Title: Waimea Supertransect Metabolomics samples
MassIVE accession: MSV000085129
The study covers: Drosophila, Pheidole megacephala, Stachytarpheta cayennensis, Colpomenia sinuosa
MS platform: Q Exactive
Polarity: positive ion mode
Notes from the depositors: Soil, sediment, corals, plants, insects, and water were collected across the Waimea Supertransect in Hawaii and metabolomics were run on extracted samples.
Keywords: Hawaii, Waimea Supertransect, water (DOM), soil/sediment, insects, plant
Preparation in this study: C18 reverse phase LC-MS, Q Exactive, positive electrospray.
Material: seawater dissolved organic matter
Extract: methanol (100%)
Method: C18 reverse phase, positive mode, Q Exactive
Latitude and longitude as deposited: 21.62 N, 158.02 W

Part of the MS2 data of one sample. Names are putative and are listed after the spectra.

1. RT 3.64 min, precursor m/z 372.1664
89.060	55	C4H9O2+
99.045	35	C5H7O2+
133.086	30	C6H13O3+
189.092	25	C12H13O2+ (C5H13NO6 lost)
217.086	32
231.103	36	C14H15O3+ (C3H11NO5 lost)
245.118	26	C15H17O3+ (C2H9NO5 lost)
259.097	33	C15H15O4+ (C2H11NO4 lost)
263.128	25	C15H19O4+ (C2H7NO4 lost)
273.147	24
277.108	58	C15H17O5+ (C2H9NO3 lost)
291.124	50	C16H19O5+ (CH7NO3 lost)
291.160	28
295.118	27	C15H19O6+ (C2H7NO2 lost)
305.103	38	C16H17O6+ (CH9NO2 lost)
309.134	48	C16H21O6+ (CH5NO2 lost)
319.118	52	C17H19O6+ (2 H2O + NH3 lost)
319.155	62
323.113	40	C16H19O7+ (CH7NO lost)
337.129	100	C17H21O7+ (H2O + NH3 lost)
337.166	47
355.139	49	C17H23O8+ (NH3 lost)
2. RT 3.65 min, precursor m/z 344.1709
189.091	26	C12H13O2+ (C4H13NO5 lost)
203.107	37	C13H15O2+ (C3H11NO5 lost)
207.102	28	C12H15O3+ (C4H11NO4 lost)
217.087	24	C13H13O3+ (C3H13NO4 lost)
217.123	23	C14H17O2+ (C2H9NO5 lost)
221.117	27	C13H17O3+ (C3H9NO4 lost)
231.102	46	C14H15O3+ (C2H11NO4 lost)
235.097	32	C13H15O4+ (C3H11NO3 lost)
249.076	29	C13H13O5+ (C3H13NO2 lost)
249.112	51	C14H17O4+ (C2H9NO3 lost)
259.097	23	C15H15O4+ (CH11NO3 lost)
263.128	54	C15H19O4+ (CH7NO3 lost)
267.123	33	C14H19O5+ (C2H7NO2 lost)
277.108	43	C15H17O5+ (CH9NO2 lost)
281.139	46	C15H21O5+ (CH5NO2 lost)
291.123	55	C16H19O5+ (2 H2O + NH3 lost)
291.159	24
295.119	42	C15H19O6+ (CH7NO lost)
309.098	31
309.134	100	C16H21O6+ (H2O + NH3 lost)
309.170	30
327.145	43	C16H23O7+ (NH3 lost)
3. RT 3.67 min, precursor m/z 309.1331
101.060	26	C5H9O2+
111.045	37	C6H7O2+ (C10H14O4 lost)
112.048	26
117.091	100	C6H13O2+ (C10H8O4 lost)
129.055	51	C6H9O3+ (C10H12O3 lost)
130.058	35
147.066	44	C6H11O4+ (C10H10O2 lost)
148.069	30
161.096	26	C11H13O+ (C5H8O5 lost)
175.112	25	C12H15O+ (C4H6O5 lost)
189.091	48	C12H13O2+ (C4H8O4 lost)
203.107	48	C13H15O2+ (C3H6O4 lost)
217.085	30
217.121	32
231.102	55	C14H15O3+ (C2H6O3 lost)
245.118	32	C15H17O3+ (CH2O2 + H2O lost)
249.035	48
249.112	34	C14H17O4+ (C2H4O2 lost)
259.097	26	C15H15O4+ (CH6O2 lost)
263.128	30	C15H19O4+ (CH2O2 lost)
291.123	45	C16H19O5+ (H2O lost)
309.133	71	precursor
4. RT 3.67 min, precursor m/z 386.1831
203.070	20	C12H11O3+ (C6H17NO5 lost)
203.107	20	C13H15O2+ (C5H13NO6 lost)
231.066	21
231.102	30
245.118	29	C15H17O3+ (C3H11NO5 lost)
263.128	23	C15H19O4+ (C3H9NO4 lost)
273.112	34	C16H17O4+ (C2H11NO4 lost)
277.108	25	C15H17O5+ (C3H11NO3 lost)
277.142	21
287.129	27	C17H19O4+ (CH9NO4 lost)
291.087	31	C15H15O6+ (C3H13NO2 lost)
291.123	48	C16H19O5+ (C2H9NO3 lost)
305.139	45	C17H21O5+ (CH7NO3 lost)
319.081	20
319.118	43	C17H19O6+ (CH9NO2 lost)
323.150	33	C17H23O6+ (CH5NO2 lost)
333.134	51	C18H21O6+ (2 H2O + NH3 lost)
333.170	34
337.129	35	C17H21O7+ (CH7NO lost)
351.107	36
351.145	100	C18H23O7+ (H2O + NH3 lost)
369.156	38	C18H25O8+ (NH3 lost)
5. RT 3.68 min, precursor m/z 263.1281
119.086	18	C9H11+ (C6H8O4 lost)
131.086	18	C10H11+ (C5H8O4 lost)
133.101	15	C10H13+ (C5H6O4 lost)
143.086	17	C11H11+ (C4H8O4 lost)
147.080	17	C10H11O+ (C5H8O3 lost)
157.101	25	C12H13+ (C3H6O4 lost)
161.096	26	C11H13O+ (C4H6O3 lost)
171.117	21	C13H15+ (C2H4O4 lost)
175.076	25	C11H11O2+ (C4H8O2 lost)
175.112	33	C12H15O+ (C3H4O3 lost)
185.097	15	C13H13O+ (C2H6O3 lost)
189.090	22
199.112	25	C14H15O+ (CH2O2 + H2O lost)
203.071	40	C12H11O3+ (C3H8O lost)
203.107	45	C13H15O2+ (C2H4O2 lost)
217.086	20	C13H13O3+ (C2H6O lost)
217.122	43
231.064	20
245.046	16
245.081	30
245.117	77	C15H17O3+ (H2O lost)
263.129	100	precursor
6. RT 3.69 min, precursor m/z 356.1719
215.107	24	C14H15O2+ (C3H11NO5 lost)
219.102	19	C13H15O3+ (C4H11NO4 lost)
233.118	32	C14H17O3+ (C3H9NO4 lost)
243.102	27	C15H15O3+ (C2H11NO4 lost)
247.134	19	C15H19O3+ (C2H7NO4 lost)
257.117	21	C16H17O3+ (CH9NO4 lost)
261.080	19
261.112	49	C15H17O4+ (C2H9NO3 lost)
261.145	18
275.128	41	C16H19O4+ (CH7NO3 lost)
279.087	19	C14H15O6+ (C3H11NO lost)
279.123	26	C15H19O5+ (C2H7NO2 lost)
289.107	32	C16H17O5+ (CH9NO2 lost)
293.139	41	C16H21O5+ (CH5NO2 lost)
303.123	36	C17H19O5+ (2 H2O + NH3 lost)
303.159	28
307.118	28	C16H19O6+ (CH7NO lost)
321.096	22
321.134	100	C17H21O6+ (H2O + NH3 lost)
321.171	33
339.107	19
339.144	55	C17H23O7+ (NH3 lost)
7. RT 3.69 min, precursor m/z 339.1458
161.096	48	C11H13O+ (C6H10O6 lost)
163.075	47	C10H11O2+ (C7H12O5 lost)
173.096	67	C12H13O+ (C5H10O6 lost)
177.091	50	C11H13O2+ (C6H10O5 lost)
201.090	60
215.107	67	C14H15O2+ (C3H8O5 lost)
219.065	49	C12H11O4+ (C5H12O3 lost)
219.100	52
229.122	51	C15H17O2+ (C2H6O5 lost)
233.080	50
233.116	55
243.101	49	C15H15O3+ (C2H8O4 lost)
247.097	62	C14H15O4+ (C3H8O3 lost)
261.076	48	C14H13O5+ (C3H10O2 lost)
261.113	90	C15H17O4+ (C2H6O3 lost)
275.128	47	C16H19O4+ (CH2O2 + H2O lost)
289.108	54	C16H17O5+ (CH6O2 lost)
303.123	60	C17H19O5+ (2 H2O lost)
303.160	52
321.135	100	C17H21O6+ (H2O lost)
321.170	47
339.145	100	precursor
8. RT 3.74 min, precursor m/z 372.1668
189.092	32	C12H13O2+ (C5H13NO6 lost)
191.070	35	C11H11O3+ (C6H15NO5 lost)
217.087	33
231.102	36	C14H15O3+ (C3H11NO5 lost)
245.117	34	C15H17O3+ (C2H9NO5 lost)
249.112	34	C14H17O4+ (C3H9NO4 lost)
259.098	31	C15H15O4+ (C2H11NO4 lost)
259.134	31	C16H19O3+ (CH7NO5 lost)
273.147	27
277.108	51	C15H17O5+ (C2H9NO3 lost)
277.144	34	C16H21O4+ (CH5NO4 lost)
291.123	45	C16H19O5+ (CH7NO3 lost)
291.160	30
305.102	46	C16H17O6+ (CH9NO2 lost)
305.139	27
309.133	35	C16H21O6+ (CH5NO2 lost)
319.118	48	C17H19O6+ (2 H2O + NH3 lost)
319.155	66
323.113	50	C16H19O7+ (CH7NO lost)
337.129	100	C17H21O7+ (H2O + NH3 lost)
337.165	76
355.140	46	C17H23O8+ (NH3 lost)
9. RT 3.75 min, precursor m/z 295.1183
147.080	58	C10H11O+ (C5H8O5 lost)
157.101	50	C12H13+ (C3H6O6 lost)
161.096	69	C11H13O+ (C4H6O5 lost)
175.076	90	C11H11O2+ (C4H8O4 lost)
175.112	63	C12H15O+ (C3H4O5 lost)
189.091	98	C12H13O2+ (C3H6O4 lost)
203.071	56	C12H11O3+ (C3H8O3 lost)
203.107	70	C13H15O2+ (C2H4O4 lost)
217.087	98	C13H13O3+ (C2H6O3 lost)
217.122	100	C14H17O2+ (CH2O4 lost)
231.102	54	C14H15O3+ (CH2O2 + H2O lost)
231.138	72
235.061	55	C12H11O5+ (C3H8O lost)
235.096	83	C13H15O4+ (C2H4O2 lost)
235.132	59
249.113	64	C14H17O4+ (CH2O2 lost)
249.149	64
259.133	64
263.091	70
277.108	66	C15H17O5+ (H2O lost)
277.144	99
295.118	99	precursor
10. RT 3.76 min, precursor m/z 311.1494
119.086	48	C9H11+ (C7H12O6 lost)
147.080	41	C10H11O+ (C6H12O5 lost)
163.076	52	C10H11O2+ (C6H12O4 lost)
173.096	55	C12H13O+ (C4H10O5 lost)
177.091	44	C11H13O2+ (C5H10O4 lost)
187.112	46	C13H15O+ (C3H8O5 lost)
191.071	63	C11H11O3+ (C5H12O3 lost)
191.107	54	C12H15O2+ (C4H8O4 lost)
205.086	43	C12H13O3+ (C4H10O3 lost)
205.123	54	C13H17O2+ (C3H6O4 lost)
215.107	61	C14H15O2+ (C2H8O4 lost)
219.102	46	C13H15O3+ (C3H8O3 lost)
233.081	53	C13H13O4+ (C3H10O2 lost)
233.117	100	C14H17O3+ (C2H6O3 lost)
247.133	49	C15H19O3+ (CH2O2 + H2O lost)
251.090	41
251.128	41	C14H19O4+ (C2H4O2 lost)
261.113	58	C15H17O4+ (CH6O2 lost)
279.087	43
279.124	40	C15H19O5+ (CH4O lost)
293.139	79	C16H21O5+ (H2O lost)
311.148	66	precursor
11. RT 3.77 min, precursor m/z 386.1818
203.107	29	C13H15O2+ (C5H13NO6 lost)
231.102	40
245.118	39	C15H17O3+ (C3H11NO5 lost)
249.112	28	C14H17O4+ (C4H11NO4 lost)
259.097	27	C15H15O4+ (C3H13NO4 lost)
263.128	30	C15H19O4+ (C3H9NO4 lost)
273.113	47	C16H17O4+ (C2H11NO4 lost)
291.087	35	C15H15O6+ (C3H13NO2 lost)
291.123	65	C16H19O5+ (C2H9NO3 lost)
301.108	32	C17H17O5+ (CH11NO3 lost)
305.139	70	C17H21O5+ (CH7NO3 lost)
309.134	30	C16H21O6+ (C2H7NO2 lost)
319.081	29
319.119	61	C17H19O6+ (CH9NO2 lost)
323.149	43	C17H23O6+ (CH5NO2 lost)
333.134	59	C18H21O6+ (2 H2O + NH3 lost)
333.171	49
337.092	27
337.129	47	C17H21O7+ (CH7NO lost)
351.144	100	C18H23O7+ (H2O + NH3 lost)
351.182	43
369.156	49	C18H25O8+ (NH3 lost)
12. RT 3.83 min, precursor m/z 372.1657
217.086	51
217.122	42	C14H17O2+ (C3H9NO6 lost)
231.102	43	C14H15O3+ (C3H11NO5 lost)
235.097	37	C13H15O4+ (C4H11NO4 lost)
245.117	39	C15H17O3+ (C2H9NO5 lost)
259.133	37	C16H19O3+ (CH7NO5 lost)
263.093	37	C14H15O5+ (C3H11NO3 lost)
277.108	73	C15H17O5+ (C2H9NO3 lost)
277.144	46	C16H21O4+ (CH5NO4 lost)
291.123	41	C16H19O5+ (CH7NO3 lost)
291.159	46
295.118	40	C15H19O6+ (C2H7NO2 lost)
305.102	69	C16H17O6+ (CH9NO2 lost)
305.139	48
309.133	47	C16H21O6+ (CH5NO2 lost)
319.118	37	C17H19O6+ (2 H2O + NH3 lost)
319.154	70
323.113	82	C16H19O7+ (CH7NO lost)
323.150	37
337.128	100	C17H21O7+ (H2O + NH3 lost)
337.165	80
355.139	61	C17H23O8+ (NH3 lost)
13. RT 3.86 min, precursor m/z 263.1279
143.086	19	C11H11+ (C4H8O4 lost)
147.081	18	C10H11O+ (C5H8O3 lost)
157.101	28	C12H13+ (C3H6O4 lost)
159.081	16	C11H11O+ (C4H8O3 lost)
161.096	26	C11H13O+ (C4H6O3 lost)
171.117	20	C13H15+ (C2H4O4 lost)
175.075	26	C11H11O2+ (C4H8O2 lost)
175.112	45	C12H15O+ (C3H4O3 lost)
185.096	24	C13H13O+ (C2H6O3 lost)
186.149	23
189.091	33	C12H13O2+ (C3H6O2 lost)
189.128	22	C13H17O+ (C2H2O3 lost)
199.112	24	C14H15O+ (CH2O2 + H2O lost)
203.070	44	C12H11O3+ (C3H8O lost)
203.107	71	C13H15O2+ (C2H4O2 lost)
217.087	22	C13H13O3+ (C2H6O lost)
217.122	48	C14H17O2+ (CH2O2 lost)
231.062	16
231.100	19
245.080	29
245.116	42
263.128	100	precursor
14. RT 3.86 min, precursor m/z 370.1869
215.107	25
229.122	35	C15H17O2+ (C3H11NO5 lost)
243.138	24	C16H19O2+ (C2H9NO5 lost)
247.096	22
247.133	26	C15H19O3+ (C3H9NO4 lost)
257.118	27	C16H17O3+ (C2H11NO4 lost)
271.134	25	C17H19O3+ (CH9NO4 lost)
275.092	29	C15H15O5+ (C3H13NO2 lost)
275.129	44	C16H19O4+ (C2H9NO3 lost)
289.144	48	C17H21O4+ (CH7NO3 lost)
293.139	23	C16H21O5+ (C2H7NO2 lost)
303.124	32	C17H19O5+ (CH9NO2 lost)
307.118	24	C16H19O6+ (C2H9NO lost)
307.155	37	C17H23O5+ (CH5NO2 lost)
317.139	44	C18H21O5+ (2 H2O + NH3 lost)
321.098	25
321.134	36	C17H21O6+ (CH7NO lost)
335.112	33
335.150	100	C18H23O6+ (H2O + NH3 lost)
335.186	23
353.123	25
353.160	53	C18H25O7+ (NH3 lost)
15. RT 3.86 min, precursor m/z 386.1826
203.107	36	C13H15O2+ (C5H13NO6 lost)
231.066	33
231.102	60
245.118	53	C15H17O3+ (C3H11NO5 lost)
249.113	35	C14H17O4+ (C4H11NO4 lost)
259.097	40	C15H15O4+ (C3H13NO4 lost)
273.113	56	C16H17O4+ (C2H11NO4 lost)
277.108	45	C15H17O5+ (C3H11NO3 lost)
291.087	42	C15H15O6+ (C3H13NO2 lost)
291.123	87	C16H19O5+ (C2H9NO3 lost)
301.144	33
305.139	55	C17H21O5+ (CH7NO3 lost)
309.134	35	C16H21O6+ (C2H7NO2 lost)
319.118	66	C17H19O6+ (CH9NO2 lost)
323.150	55	C17H23O6+ (CH5NO2 lost)
333.134	63	C18H21O6+ (2 H2O + NH3 lost)
333.171	46
337.092	36
337.129	62	C17H21O7+ (CH7NO lost)
351.144	100	C18H23O7+ (H2O + NH3 lost)
351.182	48
369.156	43	C18H25O8+ (NH3 lost)
16. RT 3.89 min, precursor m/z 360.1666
83.050	11	C5H7O+
111.045	100	C6H7O2+
177.091	10	C11H13O2+ (C5H13NO6 lost)
191.070	9
205.086	12
219.102	12	C13H15O3+ (C3H11NO5 lost)
233.082	11	C13H13O4+ (C3H13NO4 lost)
233.117	9	C14H17O3+ (C2H9NO5 lost)
237.112	10	C13H17O4+ (C3H9NO4 lost)
247.097	11	C14H15O4+ (C2H11NO4 lost)
251.092	8	C13H15O5+ (C3H11NO3 lost)
265.108	16	C14H17O5+ (C2H9NO3 lost)
279.123	11	C15H19O5+ (CH7NO3 lost)
283.118	10	C14H19O6+ (C2H7NO2 lost)
293.103	13	C15H17O6+ (CH9NO2 lost)
293.139	12
297.134	11	C15H21O6+ (CH5NO2 lost)
307.118	10	C16H19O6+ (2 H2O + NH3 lost)
307.155	9
311.113	20	C15H19O7+ (CH7NO lost)
325.129	32	C16H21O7+ (H2O + NH3 lost)
325.165	12
17. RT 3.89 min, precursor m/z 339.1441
105.034	100	C7H5O+
145.101	14	C11H13+ (C6H10O7 lost)
173.097	19	C12H13O+ (C5H10O6 lost)
177.091	14
191.107	14	C12H15O2+ (C5H8O5 lost)
201.091	24	C13H13O2+ (C4H10O5 lost)
205.086	15	C12H13O3+ (C5H10O4 lost)
215.107	17	C14H15O2+ (C3H8O5 lost)
219.101	18	C13H15O3+ (C4H8O4 lost)
229.086	13
229.122	14
233.082	13	C13H13O4+ (C4H10O3 lost)
233.117	15	C14H17O3+ (C3H6O4 lost)
247.059	14
247.096	17
261.113	24	C15H17O4+ (C2H6O3 lost)
279.124	15	C15H19O5+ (C2H4O2 lost)
289.108	14	C16H17O5+ (CH6O2 lost)
307.118	18	C16H19O6+ (CH4O lost)
321.134	18	C17H21O6+ (H2O lost)
321.170	15
339.144	26	precursor
18. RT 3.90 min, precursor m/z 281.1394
105.070	38	C8H9+ (C7H12O5 lost)
119.086	44	C9H11+ (C6H10O5 lost)
133.102	52	C10H13+ (C5H8O5 lost)
147.080	46	C10H11O+ (C5H10O4 lost)
157.101	39	C12H13+ (C3H8O5 lost)
161.060	50	C10H9O2+ (C5H12O3 lost)
161.096	70	C11H13O+ (C4H8O4 lost)
175.076	51	C11H11O2+ (C4H10O3 lost)
175.112	85	C12H15O+ (C3H6O4 lost)
189.091	62	C12H13O2+ (C3H8O3 lost)
203.070	48	C12H11O3+ (C3H10O2 lost)
203.107	82	C13H15O2+ (C2H6O3 lost)
207.101	41	C12H15O3+ (C3H6O2 lost)
217.123	66	C14H17O2+ (CH2O2 + H2O lost)
221.081	83	C12H13O4+ (C3H8O lost)
221.117	83	C13H17O3+ (C2H4O2 lost)
231.102	41	C14H15O3+ (CH6O2 lost)
235.133	65	C14H19O3+ (CH2O2 lost)
249.076	38
249.113	44	C14H17O4+ (CH4O lost)
263.129	88	C15H19O4+ (H2O lost)
281.139	100	precursor
19. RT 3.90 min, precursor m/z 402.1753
93.071	17	C7H9+
95.013	13	C5H3O2+
97.029	12	C5H5O2+
99.045	22	C5H7O2+
101.024	27	C4H5O3+
109.029	13	C6H5O2+
111.044	15	C6H7O2+
113.024	59	C5H5O3+
119.034	74	C4H7O4+
119.086	11	C9H11+
121.101	20	C9H13+
127.039	49	C6H7O3+
155.034	100	C7H7O4+
183.029	71	C8H7O5+
201.039	19	C8H9O6+
247.097	12
289.108	14	C16H17O5+ (C2H11NO4 lost)
307.118	19	C16H19O6+ (C2H9NO3 lost)
335.113	17	C17H19O7+ (CH9NO2 lost)
349.161	12
353.124	16	C17H21O8+ (CH7NO lost)
367.139	20	C18H23O8+ (H2O + NH3 lost)
20. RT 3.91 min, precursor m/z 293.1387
131.049	36	C9H7O+ (C7H14O4 lost)
145.102	23	C11H13+ (C5H8O5 lost)
159.081	21	C11H11O+ (C5H10O4 lost)
159.117	21	C12H15+ (C4H6O5 lost)
173.097	39	C12H13O+ (C4H8O4 lost)
187.076	98	C12H11O2+ (C4H10O3 lost)
187.112	42	C13H15O+ (C3H6O4 lost)
191.070	21	C11H11O3+ (C5H10O2 lost)
201.091	26	C13H13O2+ (C3H8O3 lost)
205.122	27	C13H17O2+ (C3H4O3 lost)
215.072	22	C13H11O3+ (C3H10O2 lost)
215.107	38	C14H15O2+ (C2H6O3 lost)
219.102	24	C13H15O3+ (C3H6O2 lost)
229.122	29	C15H17O2+ (CH2O2 + H2O lost)
233.080	43
233.117	51	C14H17O3+ (C2H4O2 lost)
247.133	42	C15H19O3+ (CH2O2 lost)
261.077	21
261.113	41	C15H17O4+ (CH4O lost)
275.092	28
275.128	48	C16H19O4+ (H2O lost)
293.139	100	precursor
21. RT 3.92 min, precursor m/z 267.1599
105.070	56	C8H9+ (C7H14O4 lost)
119.086	65	C9H11+ (C6H12O4 lost)
133.101	62	C10H13+ (C5H10O4 lost)
147.081	65	C10H11O+ (C5H12O3 lost)
151.075	46	C9H11O2+ (C6H12O2 lost)
161.096	81	C11H13O+ (C4H10O3 lost)
165.091	51	C10H13O2+ (C5H10O2 lost)
175.076	47
175.112	57	C12H15O+ (C3H8O3 lost)
179.107	43	C11H15O2+ (C4H8O2 lost)
189.091	83	C12H13O2+ (C3H10O2 lost)
189.128	51	C13H17O+ (C2H6O3 lost)
193.086	65	C11H13O3+ (C4H10O lost)
203.143	66	C14H19O+ (CH2O2 + H2O lost)
207.066	65
207.102	100	C12H15O3+ (C3H8O lost)
221.117	64	C13H17O3+ (C2H6O lost)
231.138	77	C15H19O2+ (2 H2O lost)
235.096	70
249.113	79
249.149	82	C15H21O3+ (H2O lost)
267.159	63	precursor
22. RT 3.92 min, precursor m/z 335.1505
121.065	18	C8H9O+
145.101	20	C11H13+ (C7H10O6 lost)
173.096	22	C12H13O+ (C6H10O5 lost)
187.112	20	C13H15O+ (C5H8O5 lost)
201.092	22	C13H13O2+ (C5H10O4 lost)
215.071	18	C13H11O3+ (C5H12O3 lost)
215.106	27
229.086	21	C14H13O3+ (C4H10O3 lost)
229.122	32	C15H17O2+ (C3H6O4 lost)
243.138	25	C16H19O2+ (C2H4O4 lost)
257.080	19	C15H13O4+ (C3H10O2 lost)
257.117	31
258.112	19	C12H18O6+•
271.134	31	C17H19O3+ (CH2O2 + H2O lost)
275.093	27	C15H15O5+ (C3H8O lost)
275.130	26	C16H19O4+ (C2H4O2 lost)
289.145	36	C17H21O4+ (CH2O2 lost)
303.095	24
303.126	28
317.140	44	C18H21O5+ (H2O lost)
317.177	31
335.150	100	precursor
23. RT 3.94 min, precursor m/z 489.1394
135.044	6	C8H7O2+
285.076	7	C16H13O5+
297.076	39	C17H13O5+ (C7H12O6 lost)
298.083	3
309.076	19	C18H13O5+ (C6H12O6 lost)
311.092	3	C18H15O5+ (C6H10O6 lost)
323.092	2
325.071	7	C18H13O6+ (C6H12O5 lost)
327.087	74	C18H15O6+ (C6H10O5 lost)
337.107	5	C20H17O5+ (C4H8O6 lost)
339.087	5	C19H15O6+ (C5H10O5 lost)
341.102	6	C19H17O6+ (C5H8O5 lost)
351.086	10	C20H15O6+ (C4H10O5 lost)
365.102	5	C21H17O6+ (C3H8O5 lost)
369.097	55	C20H17O7+ (C4H8O4 lost)
381.097	15	C21H17O7+ (C3H8O4 lost)
393.097	11	C22H17O7+ (C2H8O4 lost)
411.108	22	C22H19O8+ (C2H6O3 lost)
423.107	3
429.118	25	C22H21O9+ (C2H4O2 lost)
471.129	15	C24H23O10+ (H2O lost)
489.139	100	precursor
24. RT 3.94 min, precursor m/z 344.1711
161.096	31	C11H13O+ (C5H13NO6 lost)
175.076	26	C11H11O2+ (C5H15NO5 lost)
189.091	33	C12H13O2+ (C4H13NO5 lost)
203.107	35	C13H15O2+ (C3H11NO5 lost)
207.102	30	C12H15O3+ (C4H11NO4 lost)
217.086	33	C13H13O3+ (C3H13NO4 lost)
221.118	42	C13H17O3+ (C3H9NO4 lost)
231.102	54	C14H15O3+ (C2H11NO4 lost)
235.097	34	C13H15O4+ (C3H11NO3 lost)
249.113	84	C14H17O4+ (C2H9NO3 lost)
259.096	34
263.128	37	C15H19O4+ (CH7NO3 lost)
267.123	47	C14H19O5+ (C2H7NO2 lost)
277.108	67	C15H17O5+ (CH9NO2 lost)
281.139	50	C15H21O5+ (CH5NO2 lost)
291.123	34	C16H19O5+ (2 H2O + NH3 lost)
291.159	31
295.082	27
295.118	74	C15H19O6+ (CH7NO lost)
309.134	100	C16H21O6+ (H2O + NH3 lost)
309.170	49
327.144	48	C16H23O7+ (NH3 lost)
25. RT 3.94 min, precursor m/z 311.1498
119.086	45	C9H11+ (C7H12O6 lost)
145.101	53	C11H13+ (C5H10O6 lost)
163.076	53	C10H11O2+ (C6H12O4 lost)
173.096	73	C12H13O+ (C4H10O5 lost)
177.091	60	C11H13O2+ (C5H10O4 lost)
187.112	53	C13H15O+ (C3H8O5 lost)
191.070	52	C11H11O3+ (C5H12O3 lost)
191.107	75	C12H15O2+ (C4H8O4 lost)
201.091	48	C13H13O2+ (C3H10O4 lost)
205.086	48	C12H13O3+ (C4H10O3 lost)
205.122	65	C13H17O2+ (C3H6O4 lost)
215.107	60	C14H15O2+ (C2H8O4 lost)
219.065	59
219.101	72
233.081	52	C13H13O4+ (C3H10O2 lost)
233.117	100	C14H17O3+ (C2H6O3 lost)
247.133	49	C15H19O3+ (CH2O2 + H2O lost)
251.091	53
261.113	68	C15H17O4+ (CH6O2 lost)
279.124	73	C15H19O5+ (CH4O lost)
293.139	71	C16H21O5+ (H2O lost)
311.149	60	precursor

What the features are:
1 (372.1664): Ion C17H26NO8+, likely [M+NH4]+ of C17H22O8; structure open.
2 (344.1709): Ion C16H26NO7+, likely [M+NH4]+ of C16H22O7; structure open.
3 (309.1331): The ion is C16H21O6+.
4 (386.1831): Ion C18H28NO8+, likely [M+NH4]+ of C18H24O8; structure open.
5 (263.1281): The ion is C15H19O4+.
6 (356.1719): Ion C17H26NO7+, likely [M+NH4]+ of C17H22O7; structure open.
7 (339.1458): Ion C17H23O7+, likely [M+H]+ of C17H22O7; structure open.
8 (372.1668): The ion is C17H26NO8+.
9 (295.1183): The ion is C15H19O6+.
10 (311.1494): Ion C16H23O6+, likely [M+H]+ of C16H22O6; structure open.
11 (386.1818): Ion C18H28NO8+, likely [M+NH4]+ of C18H24O8; structure open.
12 (372.1657): Ion C17H26NO8+, likely [M+NH4]+ of C17H22O8; structure open.
13 (263.1279): The ion is C15H19O4+.
14 (370.1869): Ion C18H28NO7+, likely [M+NH4]+ of C18H24O7; structure open.
15 (386.1826): Ion C18H28NO8+, likely [M+NH4]+ of C18H24O8; structure open.
16 (360.1666): Ion C16H26NO8+, likely [M+NH4]+ of C16H22O8; structure open.
17 (339.1441): Ion C17H23O7+, likely [M+H]+ of C17H22O7; structure open.
18 (281.1394): The ion is C15H21O5+.
19 (402.1753): Ion C18H28NO9+, likely [M+NH4]+ of C18H24O9; structure open.
20 (293.1387): The ion is C16H21O5+.
21 (267.1599): The ion is C15H23O4+.
22 (335.1505): The ion is C18H23O6+.
23 (489.1394): Ion C24H25O11+, likely [M+H]+ of C24H24O11; structure open. Likely class: Flavonoids.
Chance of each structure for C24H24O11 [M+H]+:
  COc1ccc(-c2cc(=O)c3c(O)cc(O)c(C4OC(CO)C(O)C(O)C4OC(C)=O)c3o2)cc1 (in silico) 15%
  other 85%
24 (344.1711): Ion C16H26NO7+, likely [M+NH4]+ of C16H22O7; structure open.
25 (311.1498): The ion is C16H23O6+.
